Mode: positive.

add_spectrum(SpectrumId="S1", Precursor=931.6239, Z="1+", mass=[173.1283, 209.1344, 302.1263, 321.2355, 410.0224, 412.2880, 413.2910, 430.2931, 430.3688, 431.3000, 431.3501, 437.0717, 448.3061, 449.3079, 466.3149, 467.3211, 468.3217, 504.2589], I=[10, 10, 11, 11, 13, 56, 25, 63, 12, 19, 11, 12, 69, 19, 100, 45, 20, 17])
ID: The ion is C52H87N2O12+. Class: Steroids and steroid derivatives. Observed at 282 s.
Peaks:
- 504.2589: C27H38NO8+
- 466.3149: C26H44NO6+
- 448.3061: C26H42NO5+
- 431.3000: C23H43O7+
- 430.3688: C28H48NO2+
- 430.2931: C26H40NO4+
- 412.2880: C19H42NO8+
- 302.1263: C16H18N2O4+•
- 173.1283: C8H17N2O2+

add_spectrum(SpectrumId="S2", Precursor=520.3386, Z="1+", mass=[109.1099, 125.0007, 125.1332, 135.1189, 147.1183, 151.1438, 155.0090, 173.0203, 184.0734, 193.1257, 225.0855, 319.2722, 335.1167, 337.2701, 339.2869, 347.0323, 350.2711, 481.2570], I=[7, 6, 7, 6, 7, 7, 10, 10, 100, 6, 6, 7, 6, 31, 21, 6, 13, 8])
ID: The ion is C26H51NO7P+. Observed at 354 s.
Peaks:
- 339.2869: C21H39O3+
- 184.0734: C5H15NO4P+
- 173.0203: C3H10O6P+
- 125.1332: C9H17+
- 125.0007: C2H6O4P+

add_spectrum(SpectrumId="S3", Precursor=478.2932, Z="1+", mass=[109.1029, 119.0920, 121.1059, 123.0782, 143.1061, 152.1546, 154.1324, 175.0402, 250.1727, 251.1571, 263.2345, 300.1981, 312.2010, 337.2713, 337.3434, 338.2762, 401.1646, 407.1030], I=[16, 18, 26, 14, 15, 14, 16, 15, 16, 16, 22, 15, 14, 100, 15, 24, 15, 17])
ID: lysophosphatidylethanolamine; LPE 18:2; C23H44NO7P; [M+H]+. Double-bond position and branching are not determined. Observed at 357 s.
Peaks:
- 337.2713: C21H37O3+
- 143.1061: C8H15O2+

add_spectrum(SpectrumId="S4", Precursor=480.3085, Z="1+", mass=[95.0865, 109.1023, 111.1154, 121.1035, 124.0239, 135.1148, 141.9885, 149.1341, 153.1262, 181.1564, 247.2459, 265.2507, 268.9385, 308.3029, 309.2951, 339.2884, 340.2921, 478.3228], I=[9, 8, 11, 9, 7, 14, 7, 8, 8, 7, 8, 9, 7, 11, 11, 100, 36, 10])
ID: Level 3: LPE 18:1 | C23H46NO7P | [M+H]+. Observed at 375 s.
Peaks:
- 339.2884: C21H39O3+
- 265.2507: C18H33O+
- 153.1262: C10H17O+

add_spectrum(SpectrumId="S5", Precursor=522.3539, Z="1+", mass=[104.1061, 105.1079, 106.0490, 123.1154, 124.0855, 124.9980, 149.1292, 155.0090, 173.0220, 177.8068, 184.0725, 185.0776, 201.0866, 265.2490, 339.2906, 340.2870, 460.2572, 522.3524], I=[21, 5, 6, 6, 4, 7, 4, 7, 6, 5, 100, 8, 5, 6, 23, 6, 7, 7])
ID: [M+H]+ of LPC 18:1, C26H52NO7P (rule-based lipid annotation). Observed at 379 s.
Peaks:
- 522.3524: precursor
- 339.2906: C21H39O3+
- 184.0725: C5H15NO4P+
- 106.0490: C3H8NO3+
- 104.1061: C5H14NO+

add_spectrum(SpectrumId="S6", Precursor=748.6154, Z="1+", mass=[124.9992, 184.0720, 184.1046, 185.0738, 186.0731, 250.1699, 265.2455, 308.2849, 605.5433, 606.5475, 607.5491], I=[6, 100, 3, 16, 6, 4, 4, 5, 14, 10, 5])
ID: C42H87NO7P+; most likely C42H86NO7P as [M+H]+. No structure assigned. Class: Glycerophospholipids. Observed at 499 s.
Peaks:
- 184.0720: C5H15NO4P+
- 124.9992: C2H6O4P+

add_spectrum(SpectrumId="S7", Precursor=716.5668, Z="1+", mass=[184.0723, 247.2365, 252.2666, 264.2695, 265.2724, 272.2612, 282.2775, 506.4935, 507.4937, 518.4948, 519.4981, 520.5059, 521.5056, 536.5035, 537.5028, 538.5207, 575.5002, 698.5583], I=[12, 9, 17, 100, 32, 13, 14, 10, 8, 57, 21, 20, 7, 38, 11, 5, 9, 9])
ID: C40H78NO9+; most likely C40H77NO9 as [M+H]+. No structure assigned. Class: Sphingolipids. Observed at 581 s.
Peaks:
- 698.5583: C40H76NO8+ (H2O lost)
- 575.5002: C37H67O4+
- 538.5207: C34H68NO3+
- 537.5028: C38H65O+
- 536.5035: C34H66NO3+
- 520.5059: C34H66NO2+
- 518.4948: C34H64NO2+
- 507.4937: C37H63+
- 506.4935: C33H64NO2+
- 282.2775: C18H36NO+
- 264.2695: C18H34N+
- 252.2666: C17H34N+
- 184.0723: C9H12O4+•

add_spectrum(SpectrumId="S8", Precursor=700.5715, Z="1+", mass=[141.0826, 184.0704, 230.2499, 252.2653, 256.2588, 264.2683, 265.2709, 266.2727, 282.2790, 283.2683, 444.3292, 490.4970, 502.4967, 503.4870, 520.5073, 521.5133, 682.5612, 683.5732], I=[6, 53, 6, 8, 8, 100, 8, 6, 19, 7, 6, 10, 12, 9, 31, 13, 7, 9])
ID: Head-group and chain ions give hexosylceramide: HexCer 18:1;O2/16:0, C40H77NO8, [M+H]+. Observed at 594 s.
Peaks:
- 682.5612: C40H76NO7+ (H2O lost)
- 520.5073: C34H66NO2+
- 502.4967: C34H64NO+
- 490.4970: C33H64NO+
- 444.3292: C24H46NO6+
- 282.2790: C18H36NO+
- 264.2683: C18H34N+

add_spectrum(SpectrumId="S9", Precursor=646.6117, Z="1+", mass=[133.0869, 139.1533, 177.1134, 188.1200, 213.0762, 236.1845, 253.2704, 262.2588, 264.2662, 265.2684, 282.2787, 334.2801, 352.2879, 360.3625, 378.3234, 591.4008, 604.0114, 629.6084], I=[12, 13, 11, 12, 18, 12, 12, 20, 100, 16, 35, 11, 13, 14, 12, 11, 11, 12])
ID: Cer 18:1;O2/24:2, C42H79NO3, [M+H]+; ceramide by its class-specific fragments. Double-bond positions are not determined. Observed at 606 s.
Peaks:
- 629.6084: C42H79NO2+•
- 360.3625: C25H46N+
- 282.2787: C18H36NO+
- 188.1200: C13H16O+•

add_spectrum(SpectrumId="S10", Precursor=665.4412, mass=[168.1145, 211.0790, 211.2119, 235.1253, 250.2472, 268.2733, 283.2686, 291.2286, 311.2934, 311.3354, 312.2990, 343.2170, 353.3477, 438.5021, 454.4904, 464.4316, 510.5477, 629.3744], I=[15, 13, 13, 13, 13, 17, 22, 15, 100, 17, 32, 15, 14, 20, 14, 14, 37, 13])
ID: No confident match or formula. Observed at 619 s.

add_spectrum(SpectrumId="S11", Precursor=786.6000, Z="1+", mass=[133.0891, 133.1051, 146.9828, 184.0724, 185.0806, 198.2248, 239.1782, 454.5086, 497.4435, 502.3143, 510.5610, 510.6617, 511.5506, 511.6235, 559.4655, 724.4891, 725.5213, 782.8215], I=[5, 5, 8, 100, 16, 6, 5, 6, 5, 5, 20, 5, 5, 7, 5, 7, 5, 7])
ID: The ion is C44H85NO8P+. Class: Glycerophospholipids. Observed at 626 s.
Peaks:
- 510.5610: C34H72NO+
- 185.0806: C9H13O4+
- 184.0724: C5H15NO4P+

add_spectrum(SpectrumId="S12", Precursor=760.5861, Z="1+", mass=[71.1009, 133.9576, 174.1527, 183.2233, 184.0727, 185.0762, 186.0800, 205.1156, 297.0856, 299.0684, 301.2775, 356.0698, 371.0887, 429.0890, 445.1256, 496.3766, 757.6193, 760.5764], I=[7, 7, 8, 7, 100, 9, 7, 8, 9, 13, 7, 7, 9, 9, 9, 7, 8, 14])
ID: [M+H]+ of PC 34:1, C42H82NO8P (rule-based lipid annotation). Observed at 628 s.
Peaks:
- 760.5764: precursor
- 496.3766: C25H55NO6P+
- 184.0727: C5H15NO4P+

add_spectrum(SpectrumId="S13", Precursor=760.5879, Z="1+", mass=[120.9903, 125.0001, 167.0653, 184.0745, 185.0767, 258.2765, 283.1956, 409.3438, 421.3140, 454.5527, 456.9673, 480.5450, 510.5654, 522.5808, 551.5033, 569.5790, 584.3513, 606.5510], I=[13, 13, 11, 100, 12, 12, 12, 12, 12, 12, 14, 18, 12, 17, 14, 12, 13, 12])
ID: Lipid: PC 34:1 (C42H82NO8P, [M+H]+). Observed at 699 s.
Peaks:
- 551.5033: C35H67O4+
- 184.0745: C12H10NO+
- 125.0001: C2H6O4P+

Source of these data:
Species named by the depositors: Pseudomonas aeruginosa group
Instrument: maXis
Health: cystic fibrosis
Material: sputum culture in artificial CF medium
Setting: pH 7
Data set: WinCF pH Experiments
